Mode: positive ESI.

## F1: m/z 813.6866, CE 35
87.0442, 7% C4H7O2+; 89.0598, 31%; 97.8539, 1%;
117.0912, 6% C6H13O2+; 125.0000, 8% C2H6O4P+; 133.0862, 30%;
155.8887, 2%; 177.1127, 16%; 184.0739, 100% C5H15NO4P+;
199.1259, 5%; 204.1188, 2%; 221.1395, 5%;
261.9110, 2%; 281.8051, 2%; 283.1753, 2%;
297.7047, 2%; 309.1920, 3%; 341.3427, 3%;
542.1340, 3%; 567.8066, 3%; 662.1732, 3%;
813.6957, 5%
[M+H]+ of SM 42:2;O2, C47H93N2O6P (rule-based lipid annotation). Observed at 885 s.

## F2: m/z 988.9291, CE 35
109.1013, 8% C8H13+; 149.9257, 5%; 186.9446, 6%;
187.8963, 6%; 197.9878, 6%; 227.1352, 6%;
246.8098, 6%; 254.9317, 6%; 295.8050, 7%;
304.2441, 7%; 474.7899, 7%; 575.5066, 11%;
603.5362, 63% C39H71O4+; 687.6315, 8% C45H83O4+; 689.6456, 100% C45H85O4+;
691.6612, 16% C45H87O4+; 815.6432, 7%; 838.4203, 7%
[M+NH4]+ of TG 60:2, C63H118O6 (rule-based lipid annotation). Observed at 889 s.

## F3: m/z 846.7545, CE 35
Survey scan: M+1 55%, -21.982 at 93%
94.0523, 5%; 95.0857, 16% C7H11+; 100.9943, 6%;
107.0859, 7% C8H11+; 109.1014, 10% C8H13+; 113.9633, 7%;
115.9026, 7%; 121.1013, 9%; 140.0466, 8%;
140.0523, 11%; 143.8479, 9%; 152.1618, 9%;
190.2091, 10%; 229.8570, 10%; 288.9580, 11%;
352.7318, 12%; 547.4738, 98% C35H63O4+; 549.4891, 94% C35H65O4+;
573.4893, 50% C37H65O4+; 575.5050, 100% C37H67O4+; 601.5206, 31% C39H69O4+
Lipid: TG 50:3 (C53H96O6, [M+NH4]+). Observed at 887 s.

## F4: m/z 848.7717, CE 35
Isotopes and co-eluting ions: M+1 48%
89.0598, 6%; 95.0855, 11% C7H11+; 97.1013, 3%;
107.0856, 4%; 109.1011, 6% C8H13+; 121.1013, 4%;
123.1172, 4%; 133.0860, 10%; 135.1170, 7%;
186.0583, 8%; 237.2214, 3%; 241.2169, 3%;
265.2533, 3%; 393.4257, 3%; 475.3765, 3%;
547.4747, 4%; 549.4891, 100% C35H65O4+; 551.5040, 15% C35H67O4+;
575.5048, 84% C37H67O4+; 577.5200, 53% C37H69O4+; 603.5366, 20% C39H71O4+;
832.2095, 3%
[M+NH4]+ of TG 50:2, C53H98O6 (rule-based lipid annotation). Sum composition; the individual chains are not resolved. Observed at 887 s.

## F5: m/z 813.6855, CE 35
87.0442, 16% C4H7O2+; 89.0597, 60%; 94.9949, 7%;
113.0598, 7% C6H9O2+; 115.0011, 7%; 117.0913, 13% C6H13O2+;
118.1574, 8%; 128.9705, 9%; 133.0861, 67%;
135.8549, 11%; 173.1400, 10%; 177.1126, 29%;
184.0737, 100% C5H15NO4P+; 221.1387, 23%; 249.9337, 12%;
282.7817, 11%; 462.4723, 13%
sphingomyelin; SM 42:2;O2; C47H93N2O6P; [M+H]+. Only the total of carbons and double bonds is known. Observed at 889 s.

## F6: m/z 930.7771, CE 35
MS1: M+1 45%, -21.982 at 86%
95.0856, 34% C7H11+; 97.0650, 8% C6H9O+; 97.1014, 10% C7H13+;
98.1040, 9%; 109.1013, 12% C8H13+; 111.0965, 8%;
121.1013, 33%; 123.1169, 13% C9H15+; 160.8983, 12%;
173.9915, 14%; 193.8915, 12%; 277.2178, 23%;
293.2128, 23% C21H27N+•; 386.6766, 14%; 599.5054, 18% C39H67O4+;
601.5201, 68% C39H69O4+; 603.5366, 86% C39H71O4+; 613.4833, 45% C39H65O5+;
615.5005, 35% C39H67O5+; 617.5174, 21%; 631.4944, 59% C39H67O6+;
631.5679, 100% C41H75O4+
Ion formula C57H104NO8+; adduct and structure open. Class: Glycerolipids. (p = 0.95). Observed at 884 s.

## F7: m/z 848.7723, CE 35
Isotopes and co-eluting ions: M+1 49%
89.0598, 3%; 93.0699, 4%; 95.0855, 10% C7H11+;
97.1012, 4%; 109.1012, 6% C8H13+; 121.1013, 6%;
123.1169, 5% C9H15+; 133.0859, 3%; 135.1168, 4%;
149.1324, 3%; 186.0584, 5%; 237.2216, 3%;
265.2535, 3%; 313.2736, 3%; 547.4733, 3%;
549.4890, 100% C35H65O4+; 550.4930, 4%; 551.5036, 13% C35H67O4+;
575.5046, 86% C37H67O4+; 576.5068, 3%; 577.5203, 54% C37H69O4+;
603.5359, 21% C39H71O4+
Lipid: TG 50:2 (C53H98O6, [M+NH4]+). Only the total of carbons and double bonds is known. Observed at 881 s.

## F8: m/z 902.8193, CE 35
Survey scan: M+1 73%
93.0699, 1%; 95.0855, 4%; 97.1012, 2%;
107.0856, 1%; 109.1012, 2%; 121.1013, 3%;
135.1171, 2%; 149.1328, 1%; 265.2533, 5% C18H33O+;
293.2115, 1%; 339.2909, 2%; 575.5040, 1%;
601.5206, 6% C39H69O4+; 602.5237, 3%; 603.5363, 100% C39H71O4+;
604.5397, 2%; 605.5493, 6% C39H73O4+; 629.4800, 1%
[M+NH4]+ of TG 54:3, C57H104O6 (rule-based lipid annotation). Only the total of carbons and double bonds is known. Observed at 882 s.

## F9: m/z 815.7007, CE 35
98.9844, 2%; 114.1243, 1%; 125.0001, 10% C2H6O4P+;
160.1156, 2%; 184.0738, 100% C5H15NO4P+; 185.0776, 3%;
213.9622, 2%; 231.9475, 2%; 255.8462, 3%;
264.1828, 2%; 303.2295, 2%; 401.3519, 3%;
579.9907, 2%; 815.7013, 6% C47H96N2O6P+ (precursor)
[M+H]+ of SM 42:1;O2, C47H95N2O6P. (p = 0.96). Observed at 886 s.

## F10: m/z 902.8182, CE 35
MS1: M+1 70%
93.0699, 3%; 95.0855, 7% C7H11+; 97.1012, 3%;
107.0856, 2%; 109.1012, 5% C8H13+; 121.1012, 5%;
123.1172, 2%; 133.0860, 3%; 135.1170, 4%;
149.1324, 1%; 177.1124, 2%; 247.2422, 2%;
265.2533, 4% C18H33O+; 312.9256, 1%; 339.2908, 3%;
575.5009, 2%; 598.2144, 1%; 601.5215, 7% C39H69O4+;
602.5247, 5%; 603.5360, 100% C39H71O4+; 604.5392, 3%;
605.5486, 7% C39H73O4+
Level 3: TG 54:3 | C57H104O6 | [M+NH4]+. Observed at 885 s.

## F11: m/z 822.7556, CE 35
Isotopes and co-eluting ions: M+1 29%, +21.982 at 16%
89.0572, 11%; 89.0598, 70%; 89.0622, 10%;
95.0856, 25% C7H11+; 114.1479, 12%; 117.0907, 18% C6H13O2+;
130.1418, 14%; 133.0861, 46%; 167.8014, 17%;
357.7941, 26%; 499.7259, 22%; 523.4722, 36% C33H63O4+;
524.4655, 20% C32H62NO4+; 548.7610, 20%; 549.4896, 100% C35H65O4+;
577.5204, 47% C37H69O4+
[M+NH4]+ of TG 48:1, C51H96O6 (rule-based lipid annotation). Only the total of carbons and double bonds is known. Observed at 880 s.

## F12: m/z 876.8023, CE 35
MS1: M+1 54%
93.0700, 2%; 95.0855, 13% C7H11+; 97.1013, 5% C7H13+;
109.1012, 9% C8H13+; 111.1168, 3%; 121.1011, 3%;
133.0861, 7%; 135.1171, 7%; 177.0245, 3%;
235.7663, 2%; 265.2531, 7% C18H33O+; 276.9588, 2%;
575.5068, 7%; 576.5089, 5%; 577.5203, 100% C37H69O4+;
577.5744, 5%; 578.5221, 5%; 579.5287, 6%;
603.5362, 59% C39H71O4+; 605.5444, 4%; 605.7180, 3%;
835.7554, 3%
triacylglycerol; TG 52:2; C55H102O6; [M+NH4]+. Only the total of carbons and double bonds is known. Observed at 886 s.

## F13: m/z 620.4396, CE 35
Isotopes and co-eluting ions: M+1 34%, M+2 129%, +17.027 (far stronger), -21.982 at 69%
87.0441, 43% C4H7O2+; 89.0599, 70% C4H9O2+; 133.0861, 100% C6H13O3+;
153.8176, 28%; 183.0059, 34%; 233.1910, 46% C16H25O+;
245.1310, 29%; 255.7118, 29%; 262.2540, 35% C18H32N+;
277.2173, 45% C18H29O2+; 281.1645, 31%; 603.4114, 87% C32H59O10+;
620.4409, 86% C32H62NO10+ (precursor)
Ion formula C32H62NO10+; adduct and structure open. (p = 0.97). Observed at 885 s.

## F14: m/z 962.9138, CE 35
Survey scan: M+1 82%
97.1014, 6% C7H13+; 104.8540, 8%; 109.1012, 7% C8H13+;
208.7975, 10%; 248.9716, 12%; 359.8423, 10%;
412.2504, 11%; 497.5459, 11%; 549.4875, 12% C35H65O4+;
577.5208, 100% C37H69O4+; 605.5532, 35% C39H73O4+; 661.6155, 31% C43H81O4+;
663.6302, 100% C43H83O4+; 689.6469, 99% C45H85O4+; 781.5953, 11%;
938.5308, 13%
Lipid: TG 58:1 (C61H116O6, [M+NH4]+). Observed at 888 s.

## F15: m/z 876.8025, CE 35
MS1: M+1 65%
93.0700, 4%; 95.0855, 10% C7H11+; 97.1012, 3%;
109.1014, 3%; 121.1012, 8%; 123.1170, 3%;
133.0859, 8%; 139.8798, 2%; 177.1126, 6%;
245.1798, 3%; 265.2529, 4% C18H33O+; 313.3105, 3%;
339.2911, 3%; 432.3832, 3%; 478.2119, 3%;
575.5074, 4%; 576.5067, 5%; 577.5203, 100% C37H69O4+;
603.5363, 53% C39H71O4+; 632.6302, 3%; 735.4431, 3%;
859.6351, 3%
[M+NH4]+ of TG 52:2, C55H102O6 (rule-based lipid annotation). Only the total of carbons and double bonds is known. Observed at 890 s.

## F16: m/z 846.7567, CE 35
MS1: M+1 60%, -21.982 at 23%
93.0701, 5% C7H9+; 95.0856, 15% C7H11+; 97.1013, 4% C7H13+;
109.1013, 5% C8H13+; 111.0709, 3%; 119.0125, 4%;
121.1013, 7%; 135.1169, 5%; 136.0131, 6%;
155.8290, 5%; 160.9310, 5%; 162.1094, 5%;
169.9753, 5%; 270.7747, 6%; 422.3553, 7%;
547.4739, 94% C35H63O4+; 549.4891, 84% C35H65O4+; 573.4897, 45% C37H65O4+;
575.5049, 100% C37H67O4+; 601.5211, 29% C39H69O4+; 603.5400, 11%;
791.6548, 7%
Level 3: TG 50:3 | C53H96O6 | [M+NH4]+. Sum composition; the individual chains are not resolved. Observed at 884 s.

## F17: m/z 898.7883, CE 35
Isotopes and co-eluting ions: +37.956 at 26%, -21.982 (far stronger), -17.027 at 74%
93.0703, 13% C7H9+; 95.0858, 30% C7H11+; 95.1318, 12%;
98.0715, 14%; 100.0743, 16%; 106.0732, 16%;
142.9185, 20%; 143.9512, 18%; 178.9279, 22%;
295.2428, 26% C22H31+; 334.2376, 23% C20H32NO3+; 427.2554, 25%;
504.5346, 25%; 573.1731, 27%; 599.5054, 99% C39H67O4+;
601.5209, 100% C39H69O4+; 722.2179, 26%
Ion formula C57H104NO6+; adduct and structure open. Class: Glycerolipids. (p = 0.97). Observed at 881 s.

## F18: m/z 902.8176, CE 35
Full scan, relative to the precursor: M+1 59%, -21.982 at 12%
93.0698, 1%; 95.0855, 3%; 97.1012, 1%;
109.1012, 2%; 121.1012, 2%; 135.1169, 2%;
265.2532, 3%; 339.2906, 2%; 575.5047, 1%;
601.5204, 6% C39H69O4+; 602.5241, 5%; 603.5358, 100% C39H71O4+;
604.5400, 2%; 605.5486, 7% C39H73O4+; 885.7881, 1%
[M+NH4]+ of TG 54:3, C57H104O6 (rule-based lipid annotation). Observed at 888 s.

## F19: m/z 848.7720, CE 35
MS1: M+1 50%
89.0599, 9%; 95.0856, 9% C7H11+; 97.1012, 6% C7H13+;
105.0700, 5% C8H9+; 109.1014, 8% C8H13+; 121.1015, 6%;
123.1169, 5% C9H15+; 133.0861, 10%; 135.1171, 6%;
186.0584, 11%; 275.2536, 5%; 310.8941, 5%;
316.8921, 4%; 549.4893, 100% C35H65O4+; 551.5031, 11% C35H67O4+;
575.5046, 77% C37H67O4+; 577.5206, 56% C37H69O4+; 603.5358, 23% C39H71O4+;
611.7151, 5%; 657.6681, 5%; 664.0527, 5%;
680.4271, 5%
triacylglycerol; TG 50:2; C53H98O6; [M+NH4]+. Observed at 884 s.

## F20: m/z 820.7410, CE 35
89.0597, 54%; 95.0856, 21% C7H11+; 133.0860, 59%;
169.1276, 13%; 169.9377, 15%; 177.1122, 27%;
253.0149, 15%; 265.1404, 16%; 298.8026, 14%;
299.3628, 15%; 303.1673, 16%; 378.7612, 19%;
521.4582, 100% C33H61O4+; 523.4722, 36% C33H63O4+; 547.4737, 67% C35H63O4+;
549.4893, 74% C35H65O4+; 575.5045, 63% C37H67O4+; 577.5175, 37% C37H69O4+;
603.5381, 21%; 740.9678, 15%; 791.8751, 21%;
820.7425, 20% C51H98NO6+ (precursor)
Ion C51H98NO6+, likely [M+NH4]+ of C51H94O6; structure open. Class: Glycerolipids. (p = 0.94). Observed at 882 s.

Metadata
Species: Homo sapiens
Instrument: Obitrap ID-X Tribrid
Study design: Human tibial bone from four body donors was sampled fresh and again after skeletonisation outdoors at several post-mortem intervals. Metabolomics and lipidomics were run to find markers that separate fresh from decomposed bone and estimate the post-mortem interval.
Decomposition stage: Fresh
Clinical group: deceased body donor
Method: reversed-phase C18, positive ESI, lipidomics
Material: tibial bone
Time: 2-10 days (fresh, pre-placement)
Study: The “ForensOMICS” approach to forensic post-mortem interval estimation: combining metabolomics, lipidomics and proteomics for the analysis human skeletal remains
